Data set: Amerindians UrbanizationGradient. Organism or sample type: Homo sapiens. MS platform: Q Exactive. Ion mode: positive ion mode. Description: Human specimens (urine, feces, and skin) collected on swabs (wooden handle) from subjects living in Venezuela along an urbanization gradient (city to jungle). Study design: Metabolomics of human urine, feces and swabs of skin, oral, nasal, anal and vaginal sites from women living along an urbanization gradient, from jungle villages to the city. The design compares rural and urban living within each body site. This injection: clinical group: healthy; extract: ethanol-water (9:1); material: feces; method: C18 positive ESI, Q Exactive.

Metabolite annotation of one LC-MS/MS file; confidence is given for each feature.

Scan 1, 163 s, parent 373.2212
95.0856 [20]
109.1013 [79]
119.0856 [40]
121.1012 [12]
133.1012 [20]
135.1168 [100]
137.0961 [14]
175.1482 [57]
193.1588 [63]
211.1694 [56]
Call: Level 2: C19H32O7 | [M+H]+ | CC1=C(CCC(C)OC2OC(CO)C(O)C(O)C2O)C(C)(C)CC(=O)C1 Alternative with the same formula: 3,5,5-Trimethyl-4-[3-(beta-D-glucopyranosyloxy)butyl]-2-cyclohexene-1-one (CC1=CC(=O)CC(C)(C)C1CCC(C)OC1OC(CO)C(O)C(O)C1O).
Annotated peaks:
- m/z 95.0856 C7H11+
- m/z 109.1013 C8H13+
- m/z 119.0856 C9H11+
- m/z 135.1168 C10H15+
- m/z 137.0961 C9H13O+
- m/z 175.1482 C13H19+ (C6H14O7 lost)
- m/z 193.1588 C13H21O+ (C6H12O6 lost)
- m/z 211.1694 C13H23O2+ (C6H10O5 lost)

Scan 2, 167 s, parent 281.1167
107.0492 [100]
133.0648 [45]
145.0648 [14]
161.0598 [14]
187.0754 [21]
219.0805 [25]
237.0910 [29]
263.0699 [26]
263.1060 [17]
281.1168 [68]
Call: Ion formula C18H17O3+; adduct and structure open. (p = 1.00).
Annotated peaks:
- m/z 107.0492 C7H7O+ (C11H10O2 lost)
- m/z 133.0648 C9H9O+ (C9H8O2 lost)
- m/z 145.0648 C10H9O+ (C8H8O2 lost)
- m/z 161.0598 C10H9O2+ (C8H8O lost)
- m/z 187.0754 C12H11O2+ (C6H6O lost)
- m/z 219.0805 C16H11O+ (C2H6O2 lost)
- m/z 237.0910 C16H13O2+ (C2H4O lost)
- m/z 263.1060 C18H15O2+ (H2O lost)
- m/z 281.1168 C18H17O3+ precursor

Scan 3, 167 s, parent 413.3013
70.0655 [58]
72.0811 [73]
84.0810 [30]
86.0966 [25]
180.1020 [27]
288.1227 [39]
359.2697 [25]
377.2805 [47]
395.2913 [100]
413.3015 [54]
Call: Likely formula C22H40N2O5 ([M+H]+, ion C22H41N2O5+). (p = 0.87).
Annotated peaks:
- m/z 70.0655 C4H8N+
- m/z 72.0811 C4H10N+
- m/z 84.0810 C5H10N+
- m/z 86.0966 C5H12N+
- m/z 180.1020 C10H14NO2+
- m/z 359.2697 C22H35N2O2+ (3 H2O lost)
- m/z 377.2805 C22H37N2O3+ (2 H2O lost)
- m/z 395.2913 C22H39N2O4+ (H2O lost)
- m/z 413.3015 C22H41N2O5+ precursor

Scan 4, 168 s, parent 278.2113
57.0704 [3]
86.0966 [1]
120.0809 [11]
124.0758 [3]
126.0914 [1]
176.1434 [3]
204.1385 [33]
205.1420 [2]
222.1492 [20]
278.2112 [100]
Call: Likely formula C17H27NO2 ([M+H]+, ion C17H28NO2+). (p = 0.92).
Annotated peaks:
- m/z 57.0704 C4H9+
- m/z 86.0966 C5H12N+ (C12H16O2 lost)
- m/z 120.0809 C8H10N+ (C9H18O2 lost)
- m/z 124.0758 C7H10NO+ (C10H18O lost)
- m/z 176.1434 C12H18N+ (C5H10O2 lost)
- m/z 204.1385 C13H18NO+ (C4H10O lost)
- m/z 222.1492 C13H20NO2+ (C4H8 lost)
- m/z 278.2112 C17H28NO2+ precursor

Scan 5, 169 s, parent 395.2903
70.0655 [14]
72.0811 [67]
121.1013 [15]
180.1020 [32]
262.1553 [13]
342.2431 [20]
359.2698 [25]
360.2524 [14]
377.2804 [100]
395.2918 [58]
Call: Ion formula C22H39N2O4+; adduct and structure open. (p = 1.00) Co-elutes with 3, which gives this ion as a fragment: possibly formed in the source.
Annotated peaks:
- m/z 70.0655 C4H8N+
- m/z 72.0811 C4H10N+
- m/z 180.1020 C10H14NO2+
- m/z 262.1553 C16H22O3+•
- m/z 342.2431 C22H32NO2+ (2 H2O + NH3 lost)
- m/z 359.2698 C22H35N2O2+ (2 H2O lost)
- m/z 360.2524 C22H34NO3+ (H2O + NH3 lost)
- m/z 377.2804 C22H37N2O3+ (H2O lost)
- m/z 395.2918 C22H39N2O4+ precursor

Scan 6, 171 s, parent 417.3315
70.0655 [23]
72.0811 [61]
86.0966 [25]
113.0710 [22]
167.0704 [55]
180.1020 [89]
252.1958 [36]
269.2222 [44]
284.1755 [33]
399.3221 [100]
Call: C22H45N2O5+ fits the precursor and fragments; [M+H]+ of C22H44N2O5. Structure not assigned.
Annotated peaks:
- m/z 70.0655 C4H8N+
- m/z 72.0811 C4H10N+
- m/z 86.0966 C5H12N+
- m/z 113.0710 C5H9N2O+
- m/z 167.0704 C9H11O3+
- m/z 180.1020 C10H14NO2+
- m/z 269.2222 C15H29N2O2+ (C7H16O3 lost)
- m/z 399.3221 C22H43N2O4+ (H2O lost)

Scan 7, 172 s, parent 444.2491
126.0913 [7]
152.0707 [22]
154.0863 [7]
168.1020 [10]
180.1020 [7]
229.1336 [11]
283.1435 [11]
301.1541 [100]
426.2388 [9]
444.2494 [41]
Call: Likely formula C24H33N3O5 ([M+H]+, ion C24H34N3O5+). (p = 0.90).
Annotated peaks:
- m/z 126.0913 C7H12NO+
- m/z 152.0707 C8H10NO2+
- m/z 154.0863 C8H12NO2+
- m/z 168.1020 C9H14NO2+
- m/z 180.1020 C10H14NO2+
- m/z 229.1336 C14H17N2O+
- m/z 283.1435 C17H19N2O2+ (C7H15NO3 lost)
- m/z 301.1541 C17H21N2O3+ (C7H13NO2 lost)
- m/z 426.2388 C24H32N3O4+ (H2O lost)
- m/z 444.2494 C24H34N3O5+ precursor

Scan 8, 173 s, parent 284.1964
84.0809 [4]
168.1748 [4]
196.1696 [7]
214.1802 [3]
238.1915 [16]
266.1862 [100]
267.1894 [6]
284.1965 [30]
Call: Ion formula C14H26N3O3+; adduct and structure open. (p = 0.97).
Annotated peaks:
- m/z 84.0809 C5H10N+
- m/z 196.1696 C12H22NO+ (C2H4N2O2 lost)
- m/z 238.1915 C13H24N3O+ (CH2O2 lost)
- m/z 266.1862 C14H24N3O2+ (H2O lost)
- m/z 284.1965 C14H26N3O3+ precursor

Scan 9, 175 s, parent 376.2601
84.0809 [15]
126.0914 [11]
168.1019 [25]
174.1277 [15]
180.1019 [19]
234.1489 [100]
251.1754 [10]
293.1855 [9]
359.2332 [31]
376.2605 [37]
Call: Likely formula C21H33N3O3 ([M+H]+, ion C21H34N3O3+). (p = 0.91).
Annotated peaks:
- m/z 84.0809 C5H10N+
- m/z 126.0914 C7H12NO+
- m/z 168.1019 C9H14NO2+
- m/z 174.1277 C12H16N+
- m/z 180.1019 C10H14NO2+ (C11H20N2O lost)
- m/z 234.1489 C14H20NO2+ (C7H14N2O lost)
- m/z 251.1754 C14H23N2O2+ (C7H11NO lost)
- m/z 293.1855 C16H25N2O3+ (C5H9N lost)
- m/z 359.2332 C21H31N2O3+ (NH3 lost)
- m/z 376.2605 C21H34N3O3+ precursor

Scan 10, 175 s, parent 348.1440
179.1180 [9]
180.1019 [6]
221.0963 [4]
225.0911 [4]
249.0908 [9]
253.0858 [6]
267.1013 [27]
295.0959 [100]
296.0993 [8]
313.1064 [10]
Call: Likely formula C18H18O6 ([M+NH4]+, ion C18H22NO6+). (p = 0.97).
Annotated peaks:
- m/z 180.1019 C10H14NO2+ (C8H8O4 lost)
- m/z 221.0963 C16H13O+ (C2H9NO5 lost)
- m/z 225.0911 C15H13O2+ (C3H9NO4 lost)
- m/z 249.0908 C17H13O2+ (CH9NO4 lost)
- m/z 253.0858 C16H13O3+ (C2H9NO3 lost)
- m/z 267.1013 C17H15O3+ (CH7NO3 lost)
- m/z 295.0959 C18H15O4+ (2 H2O + NH3 lost)
- m/z 313.1064 C18H17O5+ (H2O + NH3 lost)
Possible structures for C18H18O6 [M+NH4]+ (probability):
- O=C(O)CCc1ccc(O)c(-c2cc(CCC(=O)O)ccc2O)c1: 0.21
- 2,2-bis(3-hydroxyphenyl)hexanedioic acid, O=C(O)CCCC(C(=O)O)(c1cccc(O)c1)c1cccc(O)c1: 0.05
- not listed: 0.74

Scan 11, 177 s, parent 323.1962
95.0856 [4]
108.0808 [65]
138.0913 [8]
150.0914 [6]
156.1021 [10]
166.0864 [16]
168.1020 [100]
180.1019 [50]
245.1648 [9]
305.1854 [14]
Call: Tentative composition C17H27N2O4+. (p = 0.64).
Annotated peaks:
- m/z 108.0808 C7H10N+
- m/z 138.0913 C8H12NO+ (C9H15NO3 lost)
- m/z 150.0914 C9H12NO+ (C8H15NO3 lost)
- m/z 156.1021 C8H14NO2+ (C9H13NO2 lost)
- m/z 166.0864 C9H12NO2+ (C8H15NO2 lost)
- m/z 168.1020 C9H14NO2+ (C8H13NO2 lost)
- m/z 180.1019 C10H14NO2+ (C7H13NO2 lost)
- m/z 245.1648 C15H21N2O+ (C2H6O3 lost)
- m/z 305.1854 C17H25N2O3+ (H2O lost)

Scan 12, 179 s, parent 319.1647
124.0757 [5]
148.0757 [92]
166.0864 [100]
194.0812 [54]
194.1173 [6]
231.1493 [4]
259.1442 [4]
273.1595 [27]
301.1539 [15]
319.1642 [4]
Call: Likely formula C17H22N2O4 ([M+H]+, ion C17H23N2O4+). (p = 0.96).
Annotated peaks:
- m/z 124.0757 C7H10NO+ (C10H13NO3 lost)
- m/z 148.0757 C9H10NO+ (C8H13NO3 lost)
- m/z 166.0864 C9H12NO2+ (C8H11NO2 lost)
- m/z 194.0812 C10H12NO3+ (C7H11NO lost)
- m/z 194.1173 C11H16NO2+ (C6H7NO2 lost)
- m/z 231.1493 C14H19N2O+ (C3H4O3 lost)
- m/z 273.1595 C16H21N2O2+ (CH2O2 lost)
- m/z 301.1539 C17H21N2O3+ (H2O lost)
- m/z 319.1642 C17H23N2O4+ precursor

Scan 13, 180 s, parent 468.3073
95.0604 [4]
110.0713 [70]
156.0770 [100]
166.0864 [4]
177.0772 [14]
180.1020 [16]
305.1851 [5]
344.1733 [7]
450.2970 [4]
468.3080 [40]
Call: Likely formula C24H41N3O6 ([M+H]+, ion C24H42N3O6+). Likely class: Carboxylic acids and derivatives. (p = 0.92).
Annotated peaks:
- m/z 95.0604 C5H7N2+
- m/z 110.0713 C5H8N3+
- m/z 156.0770 C6H10N3O2+
- m/z 166.0864 C9H12NO2+
- m/z 180.1020 C10H14NO2+
- m/z 305.1851 C17H25N2O3+ (C7H17NO3 lost)
- m/z 468.3080 C24H42N3O6+ precursor

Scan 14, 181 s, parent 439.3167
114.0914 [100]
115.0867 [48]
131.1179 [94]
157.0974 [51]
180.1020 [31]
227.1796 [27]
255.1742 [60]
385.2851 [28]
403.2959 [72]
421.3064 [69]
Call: Likely formula C24H42N2O5 ([M+H]+, ion C24H43N2O5+). (p = 0.87).
Annotated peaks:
- m/z 114.0914 C6H12NO+
- m/z 115.0867 C5H11N2O+
- m/z 131.1179 C6H15N2O+
- m/z 157.0974 C7H13N2O2+
- m/z 180.1020 C10H14NO2+
- m/z 227.1796 C17H23+
- m/z 385.2851 C24H37N2O2+ (3 H2O lost)
- m/z 403.2959 C24H39N2O3+ (2 H2O lost)
- m/z 421.3064 C24H41N2O4+ (H2O lost)

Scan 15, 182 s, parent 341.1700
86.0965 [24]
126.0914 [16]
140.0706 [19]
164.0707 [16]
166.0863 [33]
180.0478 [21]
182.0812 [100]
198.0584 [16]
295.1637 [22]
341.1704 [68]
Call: Ion formula C16H25N2O6+; adduct and structure open. (p = 0.99).
Annotated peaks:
- m/z 86.0965 C5H12N+
- m/z 126.0914 C7H12NO+
- m/z 140.0706 C7H10NO2+
- m/z 164.0707 C9H10NO2+ (C7H15NO4 lost)
- m/z 166.0863 C9H12NO2+ (C7H13NO4 lost)
- m/z 182.0812 C9H12NO3+ (C7H13NO3 lost)
- m/z 295.1637 C15H23N2O4+ (CH2O2 lost)
- m/z 341.1704 C16H25N2O6+ precursor

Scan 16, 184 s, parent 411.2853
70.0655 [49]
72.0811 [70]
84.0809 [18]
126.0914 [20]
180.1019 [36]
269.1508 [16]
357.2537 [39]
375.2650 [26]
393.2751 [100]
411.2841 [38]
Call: Tentative composition C22H39N2O5+. (p = 0.89).
Annotated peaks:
- m/z 70.0655 C4H8N+
- m/z 72.0811 C4H10N+
- m/z 84.0809 C5H10N+
- m/z 126.0914 C7H12NO+
- m/z 180.1019 C10H14NO2+
- m/z 269.1508 C13H21N2O4+ (C9H18O lost)
- m/z 357.2537 C22H33N2O2+ (3 H2O lost)
- m/z 375.2650 C22H35N2O3+ (2 H2O lost)
- m/z 393.2751 C22H37N2O4+ (H2O lost)
- m/z 411.2841 C22H39N2O5+ precursor

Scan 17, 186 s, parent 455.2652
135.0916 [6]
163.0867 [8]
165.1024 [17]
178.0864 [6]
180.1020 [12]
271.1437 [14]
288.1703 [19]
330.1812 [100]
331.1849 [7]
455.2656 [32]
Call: Ion formula C25H35N4O4+; adduct and structure open. (p = 0.91).
Annotated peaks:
- m/z 135.0916 C8H11N2+
- m/z 163.0867 C9H11N2O+
- m/z 165.1024 C9H13N2O+
- m/z 178.0864 C10H12NO2+
- m/z 180.1020 C10H14NO2+
- m/z 271.1437 C16H19N2O2+ (C9H16N2O2 lost)
- m/z 288.1703 C16H22N3O2+ (C9H13NO2 lost)
- m/z 330.1812 C18H24N3O3+ (C7H11NO lost)
- m/z 455.2656 C25H35N4O4+ precursor

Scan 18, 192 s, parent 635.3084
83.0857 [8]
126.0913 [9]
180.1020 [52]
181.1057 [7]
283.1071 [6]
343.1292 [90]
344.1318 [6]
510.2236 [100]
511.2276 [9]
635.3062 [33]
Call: Likely formula C34H42N4O8 ([M+H]+, ion C34H43N4O8+). (p = 0.95).
Annotated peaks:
- m/z 83.0857 C6H11+
- m/z 126.0913 C7H12NO+
- m/z 180.1020 C10H14NO2+
- m/z 283.1071 C16H15N2O3+
- m/z 343.1292 C18H19N2O5+
- m/z 510.2236 C27H32N3O7+ (C7H11NO lost)
- m/z 635.3062 C34H43N4O8+ precursor

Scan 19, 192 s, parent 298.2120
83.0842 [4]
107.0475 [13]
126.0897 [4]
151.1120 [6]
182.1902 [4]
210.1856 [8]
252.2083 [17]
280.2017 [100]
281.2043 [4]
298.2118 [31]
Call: Likely formula C15H27N3O3 ([M+H]+, ion C15H28N3O3+). (p = 0.83).
Annotated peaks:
- m/z 107.0475 C5H5N3+•
- m/z 151.1120 C10H15O+ (C5H13N3O2 lost)
- m/z 182.1902 C12H24N+ (C3H4N2O3 lost)
- m/z 210.1856 C13H24NO+ (C2H4N2O2 lost)
- m/z 252.2083 C14H26N3O+ (CH2O2 lost)
- m/z 280.2017 C15H26N3O2+ (H2O lost)
- m/z 298.2118 C15H28N3O3+ precursor

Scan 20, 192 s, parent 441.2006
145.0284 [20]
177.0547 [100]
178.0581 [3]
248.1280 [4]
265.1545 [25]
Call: [M+H]+, C24H28N2O6, COc1cc(C=CC(=O)NCCCCNC(=O)C=Cc2ccc(O)c(OC)c2)ccc1O, Diferuloyl putrescine [level 2].
Annotated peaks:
- m/z 145.0284 C9H5O2+
- m/z 177.0547 C10H9O3+ feruloyl acylium
- m/z 248.1280 C14H18NO3+ (*CCCCNC(=O)C=Cc1ccc(O)c(OC)c1)
- m/z 265.1545 C14H21N2O3+ (*NCCCCNC(=O)C=Cc1ccc(O)c(OC)c1)

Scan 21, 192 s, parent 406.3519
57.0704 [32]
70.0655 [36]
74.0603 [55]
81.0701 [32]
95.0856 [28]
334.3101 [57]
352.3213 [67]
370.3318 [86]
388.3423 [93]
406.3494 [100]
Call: Likely formula C22H47NO5 ([M+H]+, ion C22H48NO5+). (p = 0.94).
Annotated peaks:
- m/z 57.0704 C4H9+
- m/z 70.0655 C4H8N+
- m/z 74.0603 C3H8NO+
- m/z 81.0701 C6H9+
- m/z 95.0856 C7H11+
- m/z 334.3101 C22H40NO+ (H8O4 lost)
- m/z 352.3213 C22H42NO2+ (3 H2O lost)
- m/z 370.3318 C22H44NO3+ (2 H2O lost)
- m/z 388.3423 C22H46NO4+ (H2O lost)
- m/z 406.3494 C22H48NO5+ precursor
Possible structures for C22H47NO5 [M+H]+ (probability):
- 2-amino-12,16-dimethylicosane-3,5,10,14,15-pentol, CCCCC(C)C(O)C(O)CC(C)CC(O)CCCCC(O)CC(O)C(C)N: 0.49
- 2-amino-12,16-dimethylicosane-3,4,10,14,15-pentol, CCCCC(C)C(O)C(O)CC(C)CC(O)CCCCCC(O)C(O)C(C)N: 0.06
- 1-amino-12,16-dimethylicosane-3,5,10,14,15-pentol, CCCCC(C)C(O)C(O)CC(C)CC(O)CCCCC(O)CC(O)CCN: 0.03
- not listed: 0.42

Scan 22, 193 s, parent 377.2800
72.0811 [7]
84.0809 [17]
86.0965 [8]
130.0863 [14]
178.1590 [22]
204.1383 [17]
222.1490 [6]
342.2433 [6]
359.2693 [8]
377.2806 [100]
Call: Tentative composition C22H37N2O3+. (p = 0.75).
Annotated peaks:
- m/z 72.0811 C4H10N+
- m/z 84.0809 C5H10N+
- m/z 86.0965 C5H12N+
- m/z 130.0863 C6H12NO2+
- m/z 178.1590 C12H20N+ (C10H17NO3 lost)
- m/z 204.1383 C13H18NO+ (C9H19NO2 lost)
- m/z 222.1490 C13H20NO2+ (C9H17NO lost)
- m/z 342.2433 C22H32NO2+ (H2O + NH3 lost)
- m/z 359.2693 C22H35N2O2+ (H2O lost)
- m/z 377.2806 C22H37N2O3+ precursor

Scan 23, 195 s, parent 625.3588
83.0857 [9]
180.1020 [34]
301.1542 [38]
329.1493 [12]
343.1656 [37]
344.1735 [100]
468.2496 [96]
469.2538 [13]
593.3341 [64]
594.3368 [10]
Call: Likely formula C34H48N4O7 ([M+H]+, ion C34H49N4O7+). Likely class: Tetrapyrroles and derivatives. (p = 0.97).
Annotated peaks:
- m/z 83.0857 C6H11+
- m/z 180.1020 C10H14NO2+
- m/z 301.1542 C17H21N2O3+
- m/z 329.1493 C18H21N2O4+
- m/z 343.1656 C19H23N2O4+
- m/z 344.1735 C19H24N2O4+•
- m/z 468.2496 C26H34N3O5+ (C8H15NO2 lost)
- m/z 593.3341 C33H45N4O6+ (CH4O lost)

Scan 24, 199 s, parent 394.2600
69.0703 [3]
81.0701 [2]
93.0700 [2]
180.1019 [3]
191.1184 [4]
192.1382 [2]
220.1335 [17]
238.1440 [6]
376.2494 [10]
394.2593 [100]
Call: Tentative composition C22H36NO5+. (p = 0.59).
Annotated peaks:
- m/z 69.0703 C5H9+
- m/z 81.0701 C6H9+
- m/z 93.0700 C7H9+
- m/z 180.1019 C10H14NO2+
- m/z 192.1382 C12H18NO+
- m/z 220.1335 C13H18NO2+ (C9H18O3 lost)
- m/z 238.1440 C13H20NO3+ (C9H16O2 lost)
- m/z 376.2494 C22H34NO4+ (H2O lost)
- m/z 394.2593 C22H36NO5+ precursor

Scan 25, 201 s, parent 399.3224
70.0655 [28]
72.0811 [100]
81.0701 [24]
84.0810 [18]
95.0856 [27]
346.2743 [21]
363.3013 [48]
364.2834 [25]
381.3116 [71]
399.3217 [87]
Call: Likely formula C22H42N2O4 ([M+H]+, ion C22H43N2O4+). (p = 0.88).
Annotated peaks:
- m/z 70.0655 C4H8N+
- m/z 72.0811 C4H10N+
- m/z 81.0701 C6H9+
- m/z 84.0810 C5H10N+
- m/z 95.0856 C7H11+
- m/z 346.2743 C22H36NO2+ (2 H2O + NH3 lost)
- m/z 363.3013 C22H39N2O2+ (2 H2O lost)
- m/z 364.2834 C22H38NO3+ (H2O + NH3 lost)
- m/z 381.3116 C22H41N2O3+ (H2O lost)
- m/z 399.3217 C22H43N2O4+ precursor

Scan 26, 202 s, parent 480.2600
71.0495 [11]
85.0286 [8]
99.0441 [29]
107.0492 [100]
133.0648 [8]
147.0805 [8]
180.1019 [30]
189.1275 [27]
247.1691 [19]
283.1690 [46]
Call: Ion formula C25H38NO8+; adduct and structure open. (p = 0.99).
Annotated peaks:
- m/z 71.0495 C4H7O+
- m/z 85.0286 C4H5O2+
- m/z 99.0441 C5H7O2+
- m/z 107.0492 C7H7O+
- m/z 133.0648 C9H9O+
- m/z 147.0805 C10H11O+
- m/z 180.1019 C10H14NO2+
- m/z 189.1275 C13H17O+
- m/z 247.1691 C16H23O2+
- m/z 283.1690 C19H23O2+ (C6H15NO6 lost)

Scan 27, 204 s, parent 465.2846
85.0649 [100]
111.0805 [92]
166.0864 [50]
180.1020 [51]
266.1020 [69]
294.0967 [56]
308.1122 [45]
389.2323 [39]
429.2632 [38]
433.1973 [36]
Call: Ion formula C26H41O7+; adduct and structure open. (p = 0.99).
Annotated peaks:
- m/z 85.0649 C5H9O+
- m/z 111.0805 C7H11O+
- m/z 389.2323 C23H33O5+ (C3H8O2 lost)
- m/z 429.2632 C26H37O5+ (2 H2O lost)

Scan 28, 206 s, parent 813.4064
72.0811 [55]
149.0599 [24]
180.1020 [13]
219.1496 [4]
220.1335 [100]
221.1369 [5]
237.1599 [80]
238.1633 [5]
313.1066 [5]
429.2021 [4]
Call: Unassigned.

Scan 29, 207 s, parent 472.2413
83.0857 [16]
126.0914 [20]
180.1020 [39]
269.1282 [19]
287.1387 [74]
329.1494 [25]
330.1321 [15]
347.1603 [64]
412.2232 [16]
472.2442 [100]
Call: Likely formula C25H33N3O6 ([M+H]+, ion C25H34N3O6+). (p = 0.92).
Annotated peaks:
- m/z 83.0857 C6H11+
- m/z 126.0914 C7H12NO+
- m/z 180.1020 C10H14NO2+
- m/z 269.1282 C16H17N2O2+
- m/z 287.1387 C16H19N2O3+ (C9H15NO3 lost)
- m/z 329.1494 C18H21N2O4+ (C7H13NO2 lost)
- m/z 330.1321 C18H20NO5+ (C7H14N2O lost)
- m/z 347.1603 C18H23N2O5+ (C7H11NO lost)
- m/z 412.2232 C23H30N3O4+ (C2H4O2 lost)
- m/z 472.2442 C25H34N3O6+ precursor

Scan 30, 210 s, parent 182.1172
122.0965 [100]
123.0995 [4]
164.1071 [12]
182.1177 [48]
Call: Ion formula C10H16NO2+; adduct and structure open. (p = 1.00).
Annotated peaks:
- m/z 122.0965 C8H12N+ (C2H4O2 lost)
- m/z 164.1071 C10H14NO+ (H2O lost)
- m/z 182.1177 C10H16NO2+ precursor
